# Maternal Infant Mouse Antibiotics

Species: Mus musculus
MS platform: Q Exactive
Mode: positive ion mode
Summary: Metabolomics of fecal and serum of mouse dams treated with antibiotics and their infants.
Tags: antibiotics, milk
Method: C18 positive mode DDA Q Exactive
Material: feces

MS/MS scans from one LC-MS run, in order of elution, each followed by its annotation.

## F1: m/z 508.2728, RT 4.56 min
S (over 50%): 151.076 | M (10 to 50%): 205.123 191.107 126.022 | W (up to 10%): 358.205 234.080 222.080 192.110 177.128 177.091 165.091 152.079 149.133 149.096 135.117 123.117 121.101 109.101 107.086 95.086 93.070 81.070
C27H42NO6S+; most likely C27H41NO6S as [M+H]+. No structure assigned. (p = 0.91).
Ranked candidates for C27H41NO6S [M+H]+: CC(=CCCC1(C)CCc2cc(O)c(C)c(C)c2O1)CCC=C(C)CCC(=O)NCCS(=O)(=O)O (in silico) 0.21; something else 0.79
Annotated peaks: 358.205: C18H32NO4S+ loss of C9H10O2; 234.080: C9H16NO4S+; 222.080: C8H16NO4S+; 205.123: C13H17O2+; 191.107: C12H15O2+; 177.128: C12H17O+; 177.091: C11H13O2+; 151.076: C9H11O2+; 149.133: C11H17+; 135.117: C10H15+; 126.022: C2H8NO3S+; 123.117: C9H15+; 121.101: C9H13+; 109.101: C8H13+; 95.086: C7H11+; 81.070: C6H9+

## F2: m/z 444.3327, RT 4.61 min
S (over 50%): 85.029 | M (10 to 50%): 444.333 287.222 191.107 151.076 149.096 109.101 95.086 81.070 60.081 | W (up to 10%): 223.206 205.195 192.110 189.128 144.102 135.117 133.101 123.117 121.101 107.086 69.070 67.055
CAR 17:1;O2, C24H45NO6, [M+H]+; acylcarnitine by its class-specific fragments.
Annotated peaks: 444.333: C24H46NO6+ (precursor); 287.222: C16H31O4+ loss of C8H15NO2; 223.206: C15H27O+; 205.195: C15H25+; 191.107: C12H15O2+; 189.128: C13H17O+; 151.076: C9H11O2+; 149.096: C10H13O+; 144.102: C7H14NO2+; 135.117: C10H15+; 133.101: C10H13+; 123.117: C9H15+; 121.101: C9H13+; 109.101: C8H13+; 107.086: C8H11+; 95.086: C7H11+; 85.029: C4H5O2+; 81.070: C6H9+; 69.070: C5H9+; 67.055: C5H7+; 60.081: C3H10N+

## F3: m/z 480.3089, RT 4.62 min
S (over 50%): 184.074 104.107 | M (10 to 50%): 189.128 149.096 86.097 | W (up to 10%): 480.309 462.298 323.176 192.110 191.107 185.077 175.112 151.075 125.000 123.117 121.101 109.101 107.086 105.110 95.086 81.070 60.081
Lipid: LPC 15:1 (C23H46NO7P, [M+H]+).
Annotated peaks: 480.309: C23H47NO7P+ (precursor); 191.107: C12H15O2+; 189.128: C13H17O+; 184.074: C5H15NO4P+; 175.112: C12H15O+; 151.075: C9H11O2+; 149.096: C10H13O+; 125.000: C2H6O4P+; 109.101: C8H13+; 104.107: C5H14NO+; 95.086: C7H11+; 86.097: C5H12N+; 81.070: C6H9+; 60.081: C3H10N+

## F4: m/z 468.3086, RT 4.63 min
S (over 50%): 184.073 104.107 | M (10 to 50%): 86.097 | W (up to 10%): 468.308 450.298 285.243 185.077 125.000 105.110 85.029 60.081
[M+H]+ of LPC 14:0, C22H46NO7P (rule-based lipid annotation). The spectrum gives chain length, not branching or attachment site.
Annotated peaks: 468.308: C22H47NO7P+ (precursor); 184.073: C5H15NO4P+; 125.000: C2H6O4P+; 104.107: C5H14NO+; 86.097: C5H12N+; 60.081: C3H10N+

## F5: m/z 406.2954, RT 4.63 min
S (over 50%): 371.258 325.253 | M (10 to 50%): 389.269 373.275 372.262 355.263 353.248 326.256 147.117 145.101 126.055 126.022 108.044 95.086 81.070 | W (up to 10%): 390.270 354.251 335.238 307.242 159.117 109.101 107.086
The ion is C24H40NO4+. Likely class: Steroids and steroid derivatives. (p = 1.00).
Annotated peaks: 389.269: C24H37O4+ loss of NH3; 371.258: C24H35O3+ loss of H2O + NH3; 353.248: C24H33O2+ loss of 2 H2O + NH3; 335.238: C24H31O+ loss of H9NO3; 325.253: C23H33O+ loss of CH7NO3; 307.242: C23H31+ loss of CH9NO4; 159.117: C12H15+; 147.117: C11H15+; 145.101: C11H13+; 109.101: C8H13+; 107.086: C8H11+; 95.086: C7H11+; 81.070: C6H9+

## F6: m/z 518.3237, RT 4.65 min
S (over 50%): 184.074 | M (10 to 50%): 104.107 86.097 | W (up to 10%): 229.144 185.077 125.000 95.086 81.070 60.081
Fragments are those of a lysophosphatidylcholine. Mass fits LPC 18:3, C26H48NO7P, as [M+H]+.
Annotated peaks: 184.074: C5H15NO4P+; 125.000: C2H6O4P+; 104.107: C5H14NO+; 86.097: C5H12N+; 60.081: C3H10N+

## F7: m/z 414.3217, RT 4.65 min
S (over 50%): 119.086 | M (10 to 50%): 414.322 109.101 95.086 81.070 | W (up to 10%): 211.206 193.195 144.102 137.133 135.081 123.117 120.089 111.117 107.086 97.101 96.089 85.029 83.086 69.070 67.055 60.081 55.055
The ion is C23H44NO5+. (p = 1.00).
Annotated peaks: 414.322: C23H44NO5+ (precursor); 211.206: C14H27O+; 193.195: C14H25+; 137.133: C10H17+; 135.081: C9H11O+; 123.117: C9H15+; 119.086: C9H11+; 111.117: C8H15+; 109.101: C8H13+; 107.086: C8H11+; 97.101: C7H13+; 95.086: C7H11+; 85.029: C4H5O2+; 83.086: C6H11+; 81.070: C6H9+; 69.070: C5H9+; 67.055: C5H7+; 60.081: C3H10N+

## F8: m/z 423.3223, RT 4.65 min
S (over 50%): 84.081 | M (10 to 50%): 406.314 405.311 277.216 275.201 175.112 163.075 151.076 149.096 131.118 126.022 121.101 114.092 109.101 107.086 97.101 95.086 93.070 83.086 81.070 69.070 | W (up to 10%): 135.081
Ion formula probably C24H43N2O4+. (p = 0.78).
Annotated peaks: 405.311: C24H41N2O3+ loss of H2O; 277.216: C18H29O2+ loss of C6H14N2O2; 275.201: C18H27O2+ loss of C6H16N2O2; 175.112: C12H15O+; 163.075: C10H11O2+; 151.076: C9H11O2+; 149.096: C10H13O+; 135.081: C9H11O+; 131.118: C6H15N2O+; 121.101: C9H13+; 114.092: C6H12NO+; 109.101: C8H13+; 107.086: C8H11+; 97.101: C7H13+; 95.086: C7H11+; 93.070: C7H9+; 84.081: C5H10N+; 83.086: C6H11+; 81.070: C6H9+; 69.070: C5H9+

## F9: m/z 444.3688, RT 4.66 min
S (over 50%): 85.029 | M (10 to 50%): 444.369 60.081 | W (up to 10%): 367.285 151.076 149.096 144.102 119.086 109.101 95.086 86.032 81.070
Level 3: CAR 18:0;O | C25H49NO5 | [M+H]+.
Annotated peaks: 444.369: C25H50NO5+ (precursor); 85.029: C4H5O2+; 60.081: C3H10N+

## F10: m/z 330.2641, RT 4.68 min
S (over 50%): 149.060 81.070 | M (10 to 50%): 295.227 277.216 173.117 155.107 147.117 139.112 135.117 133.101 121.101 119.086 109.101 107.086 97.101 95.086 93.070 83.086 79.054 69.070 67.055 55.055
The ion is C18H36NO4+. (p = 1.00).
Annotated peaks: 295.227: C18H31O3+ loss of H2O + NH3; 277.216: C18H29O2+ loss of 2 H2O + NH3; 173.117: C9H17O3+ loss of C9H19NO; 155.107: C9H15O2+ loss of C9H21NO2; 149.060: C9H9O2+ loss of C9H27NO2; 147.117: C11H15+ loss of C7H21NO4; 139.112: C9H15O+ loss of C9H21NO3; 135.117: C10H15+ loss of C8H21NO4; 133.101: C10H13+ loss of C8H23NO4; 121.101: C9H13+; 119.086: C9H11+; 109.101: C8H13+; 107.086: C8H11+; 97.101: C7H13+; 95.086: C7H11+; 93.070: C7H9+; 83.086: C6H11+; 81.070: C6H9+; 79.054: C6H7+; 69.070: C5H9+; 67.055: C5H7+; 55.055: C4H7+

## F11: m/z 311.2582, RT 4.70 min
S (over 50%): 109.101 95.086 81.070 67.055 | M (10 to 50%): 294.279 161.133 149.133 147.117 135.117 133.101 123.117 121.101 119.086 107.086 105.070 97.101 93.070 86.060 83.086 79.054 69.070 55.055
The ion is C19H35O3+. (p = 1.00).
Annotated peaks: 161.133: C12H17+ loss of C7H18O3; 149.133: C11H17+ loss of C8H18O3; 147.117: C11H15+ loss of C8H20O3; 135.117: C10H15+ loss of C9H20O3; 133.101: C10H13+ loss of C9H22O3; 123.117: C9H15+ loss of C10H20O3; 121.101: C9H13+ loss of C10H22O3; 119.086: C9H11+ loss of C10H24O3; 109.101: C8H13+; 107.086: C8H11+; 105.070: C8H9+; 97.101: C7H13+; 95.086: C7H11+; 93.070: C7H9+; 83.086: C6H11+; 81.070: C6H9+; 79.054: C6H7+; 69.070: C5H9+; 67.055: C5H7+; 55.055: C4H7+

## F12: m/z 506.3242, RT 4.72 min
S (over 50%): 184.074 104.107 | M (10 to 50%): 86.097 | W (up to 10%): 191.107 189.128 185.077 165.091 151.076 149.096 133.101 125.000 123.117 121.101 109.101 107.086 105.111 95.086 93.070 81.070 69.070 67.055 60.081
Lipid: LPC 17:2 (C25H48NO7P, [M+H]+). The chain is known only by its carbons and double bonds.
Annotated peaks: 191.107: C12H15O2+; 189.128: C13H17O+; 184.074: C5H15NO4P+; 165.091: C10H13O2+; 151.076: C9H11O2+; 149.096: C10H13O+; 133.101: C10H13+; 125.000: C2H6O4P+; 123.117: C9H15+; 121.101: C9H13+; 109.101: C8H13+; 107.086: C8H11+; 104.107: C5H14NO+; 95.086: C7H11+; 93.070: C7H9+; 86.097: C5H12N+; 81.070: C6H9+; 69.070: C5H9+; 67.055: C5H7+; 60.081: C3H10N+
